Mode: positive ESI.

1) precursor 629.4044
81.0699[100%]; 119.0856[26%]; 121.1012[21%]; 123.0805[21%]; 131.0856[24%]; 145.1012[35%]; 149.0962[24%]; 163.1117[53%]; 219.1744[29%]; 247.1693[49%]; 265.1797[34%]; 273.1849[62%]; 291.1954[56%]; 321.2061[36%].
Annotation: Ion formula C37H57O8+; adduct and structure open. Observed at 10.0 min.
Peak formulas, by exact mass: 321.2061 C19H29O4+; 291.1954 C18H27O3+; 273.1849 C18H25O2+; 265.1797 C16H25O3+; 247.1693 C16H23O2+; 219.1744 C15H23O+; 163.1117 C11H15O+; 149.0962 C10H13O+; 145.1012 C11H13+; 131.0856 C10H11+; 123.0805 C8H11O+; 121.1012 C9H13+; 119.0856 C9H11+; 81.0699 C6H9+

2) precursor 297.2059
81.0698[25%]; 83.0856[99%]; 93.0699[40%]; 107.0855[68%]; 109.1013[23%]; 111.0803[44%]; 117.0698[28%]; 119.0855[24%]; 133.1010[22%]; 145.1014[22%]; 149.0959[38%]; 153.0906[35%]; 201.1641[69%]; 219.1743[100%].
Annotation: Ion formula C17H29O4+; adduct and structure open. Observed at 10.1 min.
Peak formulas, by exact mass: 219.1743 C15H23O+ (loss of C2H6O3); 201.1641 C15H21+ (loss of C2H8O4); 153.0906 C9H13O2+ (loss of C8H16O2); 149.0959 C10H13O+ (loss of C7H16O3); 145.1014 C11H13+ (loss of C6H16O4); 133.1010 C10H13+ (loss of C7H16O4); 119.0855 C9H11+ (loss of C8H18O4); 117.0698 C9H9+ (loss of C8H20O4); 111.0803 C7H11O+ (loss of C10H18O3); 109.1013 C8H13+ (loss of C9H16O4); 107.0855 C8H11+ (loss of C9H18O4); 93.0699 C7H9+; 83.0856 C6H11+; 81.0698 C6H9+

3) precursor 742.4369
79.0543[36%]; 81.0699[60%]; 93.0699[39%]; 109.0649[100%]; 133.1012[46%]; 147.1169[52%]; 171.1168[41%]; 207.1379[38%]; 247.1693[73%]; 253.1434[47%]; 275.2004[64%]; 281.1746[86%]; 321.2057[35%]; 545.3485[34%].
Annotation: Ion C38H64NO13+, likely [M+NH4]+ of C38H60O13; structure open. Observed at 10.3 min.
Peak formulas, by exact mass: 545.3485 C32H49O7+ (loss of C6H15NO6); 321.2057 C19H29O4+; 281.1746 C16H25O4+; 275.2004 C18H27O2+; 253.1434 C14H21O4+; 247.1693 C16H23O2+; 207.1379 C13H19O2+; 171.1168 C13H15+; 147.1169 C11H15+; 133.1012 C10H13+; 109.0649 C7H9O+; 93.0699 C7H9+; 81.0699 C6H9+; 79.0543 C6H7+

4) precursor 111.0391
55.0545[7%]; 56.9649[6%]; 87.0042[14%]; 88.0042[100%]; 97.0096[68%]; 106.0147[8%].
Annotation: Unassigned. Observed at 10.2 min.

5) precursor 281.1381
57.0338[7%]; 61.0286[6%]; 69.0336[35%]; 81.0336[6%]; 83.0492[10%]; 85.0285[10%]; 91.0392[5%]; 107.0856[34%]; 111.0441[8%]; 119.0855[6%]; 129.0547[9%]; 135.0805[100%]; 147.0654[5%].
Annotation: Ion formula C15H21O5+; adduct and structure open. Observed at 10.1 min.
Structure candidates for C15H22O6 [M+H-H2O]+, most likely first: Cc1ccc(C2OC(CO)C(O)C(C(O)CO)O2)cc1C: 27%; Cc1ccc(C2OCC(O)C(C(O)C(O)CO)O2)cc1C: 9%; Cc1ccc(C2OCC(O)C(C(O)C(O)CO)O2)c(C)c1: 7%; other: 57%
Peak formulas, by exact mass: 147.0654 C6H11O4+ (loss of C9H10O); 135.0805 C9H11O+ (loss of C6H10O4); 129.0547 C6H9O3+ (loss of C9H12O2); 119.0855 C9H11+ (loss of C6H10O5); 111.0441 C6H7O2+ (loss of C9H14O3); 107.0856 C8H11+ (loss of C7H10O5); 91.0392 C3H7O3+ (loss of C12H14O2); 85.0285 C4H5O2+ (loss of C11H16O3); 83.0492 C5H7O+ (loss of C10H14O4); 81.0336 C5H5O+; 69.0336 C4H5O+; 61.0286 C2H5O2+; 57.0338 C3H5O+

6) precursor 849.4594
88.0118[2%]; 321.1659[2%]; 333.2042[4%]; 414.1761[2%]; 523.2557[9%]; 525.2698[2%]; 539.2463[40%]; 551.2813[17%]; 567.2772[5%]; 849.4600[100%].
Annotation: Not annotated. Observed at 10.0 min.

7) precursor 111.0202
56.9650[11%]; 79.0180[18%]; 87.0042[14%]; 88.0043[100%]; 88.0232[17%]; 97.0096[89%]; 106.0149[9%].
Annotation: Unknown. Observed at 10.1 min.

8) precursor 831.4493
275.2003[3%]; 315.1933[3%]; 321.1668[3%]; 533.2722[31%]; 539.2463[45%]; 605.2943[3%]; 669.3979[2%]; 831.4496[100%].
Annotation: Ion C43H68NaO14+, likely [M+Na]+ of C43H68O14; structure open. Observed at 10.3 min.
Peak formulas, by exact mass: 831.4496 C43H68NaO14+ precursor; 669.3979 C37H58NaO9+ (loss of C6H10O5); 539.2463 C25H40NaO11+; 533.2722 C27H42NaO9+; 321.1668 C16H26NaO5+; 315.1933 C18H28NaO3+; 275.2003 C18H27O2+

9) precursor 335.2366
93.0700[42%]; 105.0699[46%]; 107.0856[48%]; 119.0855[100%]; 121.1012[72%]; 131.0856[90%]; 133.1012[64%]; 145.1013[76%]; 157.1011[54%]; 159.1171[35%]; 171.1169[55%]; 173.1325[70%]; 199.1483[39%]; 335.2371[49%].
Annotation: Best ion formula, uncertain: C24H31O+. Observed at 10.0 min.
Peak formulas, by exact mass: 335.2371 C24H31O+ precursor; 199.1483 C15H19+ (loss of C9H12O); 173.1325 C13H17+ (loss of C11H14O); 171.1169 C13H15+ (loss of C11H16O); 159.1171 C12H15+ (loss of C12H16O); 157.1011 C12H13+ (loss of C12H18O); 145.1013 C11H13+ (loss of C13H18O); 133.1012 C10H13+; 131.0856 C10H11+; 121.1012 C9H13+; 119.0855 C9H11+; 107.0856 C8H11+; 105.0699 C8H9+; 93.0700 C7H9+

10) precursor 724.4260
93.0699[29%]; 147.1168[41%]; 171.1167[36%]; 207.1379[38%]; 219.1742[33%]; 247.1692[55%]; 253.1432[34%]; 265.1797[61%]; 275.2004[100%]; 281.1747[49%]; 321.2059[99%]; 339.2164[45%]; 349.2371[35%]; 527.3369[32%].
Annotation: Ion C38H62NO12+, likely [M+NH4]+ of C38H58O12; structure open. Observed at 10.4 min.
Peak formulas, by exact mass: 527.3369 C32H47O6+ (loss of C6H15NO6); 349.2371 C21H33O4+; 339.2164 C19H31O5+; 321.2059 C19H29O4+; 281.1747 C16H25O4+; 275.2004 C18H27O2+; 265.1797 C16H25O3+; 253.1432 C14H21O4+; 247.1692 C16H23O2+; 219.1742 C15H23O+; 207.1379 C13H19O2+; 171.1167 C13H15+; 147.1168 C11H15+; 93.0699 C7H9+

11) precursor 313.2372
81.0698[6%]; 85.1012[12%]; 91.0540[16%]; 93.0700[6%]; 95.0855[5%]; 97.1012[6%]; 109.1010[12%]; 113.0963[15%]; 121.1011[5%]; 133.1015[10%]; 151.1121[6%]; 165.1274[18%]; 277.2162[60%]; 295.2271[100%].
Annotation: Ion C18H33O4+, likely [M+H]+ of C18H32O4; structure open. Observed at 10.2 min.
Peak formulas, by exact mass: 295.2271 C18H31O3+ (loss of H2O); 277.2162 C18H29O2+ (loss of 2 H2O); 165.1274 C11H17O+ (loss of C7H16O3); 151.1121 C10H15O+ (loss of C8H18O3); 133.1015 C10H13+ (loss of C8H20O4); 121.1011 C9H13+ (loss of C9H20O4); 113.0963 C7H13O+; 109.1010 C8H13+; 97.1012 C7H13+; 95.0855 C7H11+; 93.0700 C7H9+; 91.0540 C7H7+; 85.1012 C6H13+; 81.0698 C6H9+

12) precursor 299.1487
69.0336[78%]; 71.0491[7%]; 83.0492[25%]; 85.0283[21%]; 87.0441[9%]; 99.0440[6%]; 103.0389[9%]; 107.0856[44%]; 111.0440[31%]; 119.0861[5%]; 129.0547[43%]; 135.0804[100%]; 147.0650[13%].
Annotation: Ion C15H23O6+, likely [M+H]+ of C15H22O6; structure open. Observed at 10.1 min.
Structure candidates for C15H22O6 [M+H]+, most likely first: Cc1ccc(C2OCC(O)C(C(O)C(O)CO)O2)cc1C: 14%; Cc1ccc(C2OC(CO)C(O)C(C(O)CO)O2)cc1C: 11%; Cc1ccc(C2OCC(O)C(C(O)C(O)CO)O2)c(C)c1: 5%; other: 70%
Peak formulas, by exact mass: 147.0650 C6H11O4+ (loss of C9H12O2); 135.0804 C9H11O+ (loss of C6H12O5); 129.0547 C6H9O3+ (loss of C9H14O3); 119.0861 C9H11+ (loss of C6H12O6); 111.0440 C6H7O2+ (loss of C9H16O4); 107.0856 C8H11+ (loss of C7H12O6); 103.0389 C4H7O3+ (loss of C11H16O3); 99.0440 C5H7O2+; 87.0441 C4H7O2+; 85.0283 C4H5O2+; 83.0492 C5H7O+; 71.0491 C4H7O+; 69.0336 C4H5O+

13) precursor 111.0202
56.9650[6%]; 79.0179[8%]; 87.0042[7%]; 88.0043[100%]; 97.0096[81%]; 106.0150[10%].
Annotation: Unknown. Observed at 10.2 min.

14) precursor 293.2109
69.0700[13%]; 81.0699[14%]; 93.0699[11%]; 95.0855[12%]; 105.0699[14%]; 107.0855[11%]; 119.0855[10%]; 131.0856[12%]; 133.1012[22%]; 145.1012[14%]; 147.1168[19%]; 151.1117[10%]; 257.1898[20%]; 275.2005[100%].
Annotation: Ion formula C18H29O3+; adduct and structure open. Observed at 10.5 min.
Peak formulas, by exact mass: 275.2005 C18H27O2+ (loss of H2O); 257.1898 C18H25O+ (loss of 2 H2O); 151.1117 C10H15O+ (loss of C8H14O2); 147.1168 C11H15+ (loss of C7H14O3); 145.1012 C11H13+ (loss of C7H16O3); 133.1012 C10H13+ (loss of C8H16O3); 131.0856 C10H11+ (loss of C8H18O3); 119.0855 C9H11+ (loss of C9H18O3); 107.0855 C8H11+ (loss of C10H18O3); 105.0699 C8H9+ (loss of C10H20O3); 95.0855 C7H11+ (loss of C11H18O3); 93.0699 C7H9+; 81.0699 C6H9+; 69.0700 C5H9+

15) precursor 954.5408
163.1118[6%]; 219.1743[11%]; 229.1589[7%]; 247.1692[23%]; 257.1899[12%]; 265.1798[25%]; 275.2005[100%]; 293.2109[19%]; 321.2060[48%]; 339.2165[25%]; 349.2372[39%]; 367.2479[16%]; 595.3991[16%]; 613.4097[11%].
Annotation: Ion C49H80NO17+, likely [M+NH4]+ of C49H76O17; structure open. Observed at 10.4 min.
Structure candidates for C49H76O17 [M+NH4]+, most likely first: arabidopside C, CCC=CCC1C(=O)C=CC1CCCCCCCC(=O)OCC(COC1OC(COC2OC(CO)C(O)C(O)C2O)C(O)C(O)C1O)OC(=O)CCCCCC1C=CC(=O)C1CC=CCC: 43%; CCC=CCC1C(=O)C=CC1CCCCCCCC(=O)OC(COC(=O)CCCCCC1C=CC(=O)C1CC=CCC)COC1OC(COC2OC(CO)C(O)C(O)C2O)C(O)C(O)C1O: 13%; other: 44%
Peak formulas, by exact mass: 613.4097 C37H57O7+; 595.3991 C37H55O6+; 367.2479 C21H35O5+; 349.2372 C21H33O4+; 339.2165 C19H31O5+; 321.2060 C19H29O4+; 293.2109 C18H29O3+; 275.2005 C18H27O2+; 265.1798 C16H25O3+; 257.1899 C18H25O+; 247.1692 C16H23O2+; 229.1589 C16H21O+; 219.1743 C15H23O+; 163.1118 C11H15O+

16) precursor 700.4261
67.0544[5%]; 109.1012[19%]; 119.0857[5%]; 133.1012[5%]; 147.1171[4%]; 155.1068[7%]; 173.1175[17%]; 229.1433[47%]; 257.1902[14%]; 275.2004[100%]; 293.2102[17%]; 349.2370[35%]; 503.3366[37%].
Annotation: Ion C36H62NO12+, likely [M+NH4]+ of C36H58O12; structure open. Observed at 10.4 min.
Peak formulas, by exact mass: 503.3366 C30H47O6+ (loss of C6H15NO6); 349.2370 C21H33O4+; 275.2004 C18H27O2+; 257.1902 C18H25O+; 229.1433 C12H21O4+; 173.1175 C9H17O3+; 155.1068 C9H15O2+; 147.1171 C11H15+; 133.1012 C10H13+; 119.0857 C9H11+; 109.1012 C8H13+; 67.0544 C5H7+

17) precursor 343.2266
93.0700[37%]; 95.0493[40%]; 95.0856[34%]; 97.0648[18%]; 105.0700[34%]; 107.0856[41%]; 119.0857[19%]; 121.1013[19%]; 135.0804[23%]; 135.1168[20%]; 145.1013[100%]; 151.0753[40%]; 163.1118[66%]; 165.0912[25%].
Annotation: Ion formula C22H31O3+; adduct and structure open. Observed at 10.5 min.
Peak formulas, by exact mass: 165.0912 C10H13O2+ (loss of C12H18O); 163.1118 C11H15O+ (loss of C11H16O2); 151.0753 C9H11O2+ (loss of C13H20O); 145.1013 C11H13+ (loss of C11H18O3); 135.1168 C10H15+; 135.0804 C9H11O+; 121.1013 C9H13+; 119.0857 C9H11+; 107.0856 C8H11+; 105.0700 C8H9+; 97.0648 C6H9O+; 95.0856 C7H11+; 95.0493 C6H7O+; 93.0700 C7H9+

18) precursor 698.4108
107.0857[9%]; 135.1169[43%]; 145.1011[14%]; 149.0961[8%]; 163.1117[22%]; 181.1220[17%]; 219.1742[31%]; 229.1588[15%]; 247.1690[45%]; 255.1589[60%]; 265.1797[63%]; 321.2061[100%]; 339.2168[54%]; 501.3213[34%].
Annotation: Ion C36H60NO12+, likely [M+NH4]+ of C36H56O12; structure open. Observed at 10.1 min.
Peak formulas, by exact mass: 501.3213 C30H45O6+ (loss of C6H15NO6); 339.2168 C19H31O5+; 321.2061 C19H29O4+; 265.1797 C16H25O3+; 255.1589 C14H23O4+; 247.1690 C16H23O2+; 229.1588 C16H21O+; 219.1742 C15H23O+; 181.1220 C11H17O2+; 163.1117 C11H15O+; 149.0961 C10H13O+; 145.1011 C11H13+; 135.1169 C10H15+; 107.0857 C8H11+

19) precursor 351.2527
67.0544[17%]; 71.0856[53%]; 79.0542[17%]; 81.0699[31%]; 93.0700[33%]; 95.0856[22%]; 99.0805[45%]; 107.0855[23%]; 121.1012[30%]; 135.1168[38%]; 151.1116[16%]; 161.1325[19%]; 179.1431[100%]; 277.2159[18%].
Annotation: Ion formula C21H35O4+; adduct and structure open. Observed at 10.5 min.
Peak formulas, by exact mass: 277.2159 C18H29O2+ (loss of C3H6O2); 179.1431 C12H19O+ (loss of C9H16O3); 161.1325 C12H17+ (loss of C9H18O4); 151.1116 C10H15O+; 135.1168 C10H15+; 121.1012 C9H13+; 107.0855 C8H11+; 99.0805 C6H11O+; 95.0856 C7H11+; 93.0700 C7H9+; 81.0699 C6H9+; 79.0542 C6H7+; 71.0856 C5H11+; 67.0544 C5H7+

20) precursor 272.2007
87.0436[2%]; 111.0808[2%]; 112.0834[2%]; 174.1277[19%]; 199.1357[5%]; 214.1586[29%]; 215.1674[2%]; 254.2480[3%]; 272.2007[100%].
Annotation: Best ion formula, uncertain: C18H26NO+. Observed at 10.4 min.
Peak formulas, by exact mass: 272.2007 C18H26NO+ precursor; 214.1586 C15H20N+ (loss of C3H6O); 199.1357 C14H17N+•; 174.1277 C12H16N+ (loss of C6H10O); 111.0808 C7H11O+ (loss of C11H15N)

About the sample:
Organism: Arabidopsis thaliana
Acquired on: Q Exactive
Study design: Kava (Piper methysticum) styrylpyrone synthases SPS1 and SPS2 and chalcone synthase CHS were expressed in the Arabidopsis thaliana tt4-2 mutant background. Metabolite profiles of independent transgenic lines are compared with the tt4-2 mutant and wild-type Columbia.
Genotype: tt4-2 mutant expressing kava SPS1
Title: Expression of kava SPS1, SPS2, and CHS in Arabidopsis thaliana
Accession: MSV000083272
